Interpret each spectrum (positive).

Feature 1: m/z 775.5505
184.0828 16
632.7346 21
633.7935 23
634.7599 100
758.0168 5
No annotation. It comes off at 59.7 min.

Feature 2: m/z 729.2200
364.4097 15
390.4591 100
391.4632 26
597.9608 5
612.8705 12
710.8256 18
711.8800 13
Unknown. It comes off at 61.9 min.

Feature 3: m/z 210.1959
96.0809 6 C6H10N+
98.0965 17 C6H12N+
113.1073 11 C6H13N2+
138.1277 36 C9H16N+
150.0912 5
153.1385 100 C9H17N2+
164.1071 4
193.1697 9 C12H21N2+
210.1956 10 C12H24N3+ (precursor)
C12H24N3+; most likely C12H23N3 as [M+H]+. No structure assigned. Confidence 0.85. It comes off at 60.4 min.

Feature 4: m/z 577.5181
93.0700 5 C7H9+
95.0857 61 C7H11+
96.0890 3
97.1013 27 C7H13+
107.0857 5 C8H11+
109.1013 45 C8H13+
110.1047 2
111.1170 12 C8H15+
121.1013 16 C9H13+
123.1169 21 C9H15+
125.1326 4 C9H17+
135.1169 17 C10H15+
137.1325 10 C10H17+
149.1325 9 C11H17+
151.1482 6 C11H19+
163.1482 4 C12H19+
165.1638 5 C12H21+
221.2263 3 C16H29+
239.2370 15 C16H31O+
240.2403 3
247.2419 9 C18H31+
265.2527 23 C18H33O+
266.2560 5
577.5193 100 C37H69O4+ (precursor)
Composition C37H69O4+; not identified further. Class: Glycerolipids. Confidence 1.00. It comes off at 61.8 min.

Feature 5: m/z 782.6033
93.0700 7 C7H9+
95.0857 28 C7H11+
97.1013 11 C7H13+
107.0857 6 C8H11+
109.1013 16 C8H13+
121.1013 10 C9H13+
123.1170 8 C9H15+
133.1014 4 C10H13+
135.1169 8 C10H15+
146.9818 4
149.1326 4 C11H17+
156.1384 8 C9H18NO+
184.0734 7 C5H15NO4P+
292.3001 27 C20H38N+
319.2997 6 C22H39O+
390.2769 19
393.3364 100 C25H45O3+
Composition C45H85NO7P+; not identified further. Class: Glycerophospholipids. Confidence 0.99. It comes off at 61.7 min.

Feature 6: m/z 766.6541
252.2686 11 C17H34N+
264.2686 100 C18H34N+
282.2792 11 C18H36NO+
292.2999 4 C20H38N+
588.6078 5 C40H78NO+
C46H88NO7+; most likely C46H89NO8 as [M+H-H2O]+. No structure assigned. Class: Sphingolipids. Confidence 0.99. It comes off at 61.9 min.

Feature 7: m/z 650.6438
95.0857 8 C7H11+
97.1013 5 C7H13+
109.1013 5 C8H13+
264.2686 15
265.2707 15
266.2576 7
266.2848 26 C18H36N+
282.2792 17
283.2825 15
284.2952 44 C18H38NO+
300.2899 21
301.2934 21
302.3045 7 C18H40NO2+
614.6234 8 C42H80NO+
631.6216 7
632.6336 100 C42H82NO2+
650.6385 71 C42H84NO3+ (precursor)
C42H83NO3, [M+H]+: Cer 18:1;O2/24:0 or an isomer (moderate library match). Belongs to ceramide. It comes off at 60.7 min.

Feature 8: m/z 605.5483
93.0699 6 C7H9+
95.0856 47 C7H11+
97.1013 28 C7H13+
107.0856 5 C8H11+
109.1012 34 C8H13+
111.1169 16 C8H15+
121.1012 18 C9H13+
123.1168 18 C9H15+
125.1322 3 C9H17+
135.1168 19 C10H15+
137.1324 9 C10H17+
139.1117 2 C9H15O+
149.1323 8 C11H17+
153.1268 3 C10H17O+
163.1478 3 C12H19+
165.1634 4 C12H21+
177.1633 2 C13H21+
247.2418 8 C18H31+
249.2570 2 C18H33+
252.2681 4
265.2524 20 C18H33O+
267.2682 8 C18H35O+
284.2943 3
605.5477 100 C39H73O4+ (precursor)
C39H73O4+; most likely C39H74O5 as [M+H-H2O]+. No structure assigned. Class: Glycerolipids. Confidence 0.95. It comes off at 60.4 min.

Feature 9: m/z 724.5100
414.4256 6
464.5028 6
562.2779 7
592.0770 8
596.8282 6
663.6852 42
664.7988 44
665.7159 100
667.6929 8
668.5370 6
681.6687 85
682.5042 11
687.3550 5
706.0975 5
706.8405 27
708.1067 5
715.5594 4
No confident match or formula. It comes off at 59.6 min.

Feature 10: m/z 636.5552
95.0856 42 C7H11+
97.0649 48 C6H9O+
109.1009 20 C8H13+
121.1006 19 C9H13+
123.1169 10 C9H15+
164.0014 8
170.1147 8
171.9955 10
184.0730 15 C9H12O4+•
264.2704 9
265.2722 17
267.2679 73 C18H35O+
281.2466 16 C18H33O2+
282.2818 15
296.3307 27 C20H42N+
300.3239 13
323.3305 100 C22H43O+
324.2916 20 C20H38NO2+
324.3597 22
337.2737 20 C21H37O3+
337.3089 24 C22H41O2+
339.2891 29 C21H39O3+
352.3917 46 C24H50N+
380.3531 12 C24H46NO2+
392.3527 10 C25H46NO2+
412.6991 9
601.5115 11
618.6233 64
Composition C39H74NO5+; not identified further. Confidence 0.92. It comes off at 60.4 min.

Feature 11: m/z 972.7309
97.1043 4
108.0035 4
109.1010 5 C8H13+
131.1182 4
134.0254 4
184.0740 6 C9H12O4+•
195.1551 5
252.2697 6 C17H34N+
264.2687 55 C18H34N+
282.2794 7 C18H36NO+
380.0035 4
545.6331 5
689.0742 4
718.7378 4
757.1901 5
800.6359 5
972.7217 100
[M+H]+ of Hex2Cer 42:2;O2, C54H101NO13. Confidence 1.00. It comes off at 60.7 min.

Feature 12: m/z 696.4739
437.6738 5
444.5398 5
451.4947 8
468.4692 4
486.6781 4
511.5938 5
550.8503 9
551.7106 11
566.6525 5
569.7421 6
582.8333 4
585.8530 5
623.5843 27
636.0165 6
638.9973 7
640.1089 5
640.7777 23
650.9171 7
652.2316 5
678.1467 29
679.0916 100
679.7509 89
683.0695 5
No annotation. It comes off at 59.0 min.

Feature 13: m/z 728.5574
95.0857 12 C7H11+
97.1014 6 C7H13+
109.1013 8 C8H13+
121.1012 6 C9H13+
123.1171 5 C9H15+
135.1169 5 C10H15+
266.2847 5 C18H36N+
292.3001 6 C20H38N+
294.3159 5 C20H40N+
337.2739 68 C21H37O3+
339.2898 100 C21H39O3+
364.2611 13 C18H39NO4P+
365.3051 78 C23H41O3+
390.2768 18
392.2928 12
C41H79NO7P+; most likely C41H78NO7P as [M+H]+. No structure assigned. Class: Glycerophospholipids. Confidence 1.00. It comes off at 59.8 min.

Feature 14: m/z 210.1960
96.0809 4 C6H10N+
98.0965 18 C6H12N+
113.1074 15 C6H13N2+
138.1277 51 C9H16N+
153.1386 100 C9H17N2+
193.1696 11 C12H21N2+
210.1960 21 C12H24N3+ (precursor)
C12H24N3+; most likely C12H23N3 as [M+H]+. No structure assigned. Confidence 0.85. It comes off at 61.4 min.

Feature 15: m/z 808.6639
252.2684 19 C17H34N+
264.2685 100 C18H34N+
282.2791 10 C18H36NO+
628.6024 11 C42H78NO2+
630.6177 7 C42H80NO2+
Level 3: HexCer 18:1;O2/24:2 | C48H89NO8 | [M+H]+. Double-bond positions are not determined. It comes off at 61.2 min.

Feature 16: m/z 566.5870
95.0857 6 C7H11+
109.1013 4 C8H13+
267.2684 67 C18H35O+
281.2955 6
282.2794 40 C18H36NO+
283.2827 16
295.2999 3 C20H39O+
296.3313 21 C20H42N+
299.3053 3
300.3276 6 C19H42NO+
309.3265 5
310.3106 57 C20H40NO+
311.3141 19
548.5768 12 C37H74NO+
566.5867 100 C37H76NO2+ (precursor)
C37H76NO2+; most likely C37H75NO2 as [M+H]+. No structure assigned. Confidence 0.82. It comes off at 60.8 min.

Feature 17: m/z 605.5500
93.0701 1 C7H9+
95.0856 13 C7H11+
97.1013 8 C7H13+
107.0854 1 C8H11+
109.1012 9 C8H13+
111.1169 4 C8H15+
121.1012 4 C9H13+
123.1169 5 C9H15+
125.1324 1 C9H17+
135.1167 5 C10H15+
137.1324 3 C10H17+
149.1325 3 C11H17+
151.1481 2 C11H19+
153.1270 1 C10H17O+
163.1481 1 C12H19+
165.1639 1 C12H21+
177.1637 1 C13H21+
179.1797 1 C13H23+
247.2419 3 C18H31+
249.2572 1 C18H33+
265.2525 11 C18H33O+
267.2681 6 C18H35O+
605.5497 100 C39H73O4+ (precursor)
C39H73O4+; most likely C39H74O5 as [M+H-H2O]+. No structure assigned. Class: Glycerolipids. Confidence 0.95. It comes off at 59.4 min.

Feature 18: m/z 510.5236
95.0859 13 C7H11+
97.1010 8 C7H13+
109.1010 11 C8H13+
114.0917 7 C6H12NO+
118.9448 5
165.9832 7
169.8929 6
184.0739 10
188.1644 7 C10H22NO2+
211.2044 12 C14H27O+
218.0438 6
222.8020 7
231.0017 6
239.2370 12 C16H31O+
254.2469 26 C16H32NO+
254.2845 23 C17H36N+
267.2675 9 C18H35O+
268.3025 10
272.2977 7
282.2786 15 C18H36NO+
282.3208 8
296.3301 16 C20H42N+
300.3253 15 C19H42NO+
335.1441 6
338.3785 18 C23H48N+
394.4389 39 C27H56N+
492.5113 100 C33H66NO+
Composition C33H68NO2+; not identified further. Confidence 0.96. It comes off at 60.1 min.

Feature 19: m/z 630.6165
252.2684 11 C17H34N+
264.2685 100 C18H34N+
282.2791 20 C18H36NO+
612.6071 6 C42H78NO+
630.6183 7 C42H80NO2+ (precursor)
[M+H-H2O]+ of Cer 18:1;O2/24:1, C42H81NO3 (rule-based lipid annotation). Double-bond positions are not determined. It comes off at 61.9 min.

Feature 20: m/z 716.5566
95.0857 5 C7H11+
184.0733 8 C5H15NO4P+
280.2998 7 C19H38N+
327.2893 17 C20H39O3+
339.2896 100 C21H39O3+
378.2769 16
Composition C40H79NO7P+; not identified further. Class: Glycerophospholipids. Confidence 1.00. It comes off at 59.2 min.

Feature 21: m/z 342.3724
254.2842 52 C17H36N+
255.2919 13
256.2997 4 C17H38N+
272.2948 41 C17H38NO+
342.3727 100 C22H48NO+ (precursor)
Composition C22H48NO+; not identified further. Confidence 0.98. It comes off at 61.1 min.

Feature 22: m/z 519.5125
95.0856 76 C7H11+
97.1012 52 C7H13+
109.1012 100 C8H13+
111.1169 38 C8H15+
113.0597 20 C6H9O2+
121.1012 13 C9H13+
123.1168 90 C9H15+
125.1324 13 C9H17+
135.1165 13 C10H15+
137.0959 18 C9H13O+
137.1324 86 C10H17+
141.0910 14 C8H13O2+
149.1324 12 C11H17+
151.1480 39 C11H19+
155.1065 14 C9H15O2+
163.1481 15 C12H19+
165.1274 18 C11H17O+
165.1636 29 C12H21+
179.1429 15 C12H19O+
179.1791 21 C13H23+
183.1378 37 C11H19O2+
193.1582 11 C13H21O+
193.1949 11 C14H25+
197.1535 12 C12H21O2+
207.1740 13 C14H23O+
249.2203 11 C17H29O+
501.5018 21 C35H65O+
519.5116 37 C35H67O2+ (precursor)
C35H67O2+; most likely C35H66O2 as [M+H]+. No structure assigned. Confidence 0.81. It comes off at 61.0 min.
Structure candidates for C35H66O2 [M+H]+, most likely first: 0.12 CCCCCCCCCCCCCCCCCCCCCCCCCCCCCCC1=CC(C)OC1=O (in silico); 0.88 other

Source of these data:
Species: Homo sapiens
Instrument: LTQ Orbitrap Velos
Sample: method: lipidomics LC-MS/MS positive mode, HSS T3 column, LTQ Orbitrap Velos; material: primary human airway epithelial cells; treatment: icMERS-CoV infection; time: 24 h
Data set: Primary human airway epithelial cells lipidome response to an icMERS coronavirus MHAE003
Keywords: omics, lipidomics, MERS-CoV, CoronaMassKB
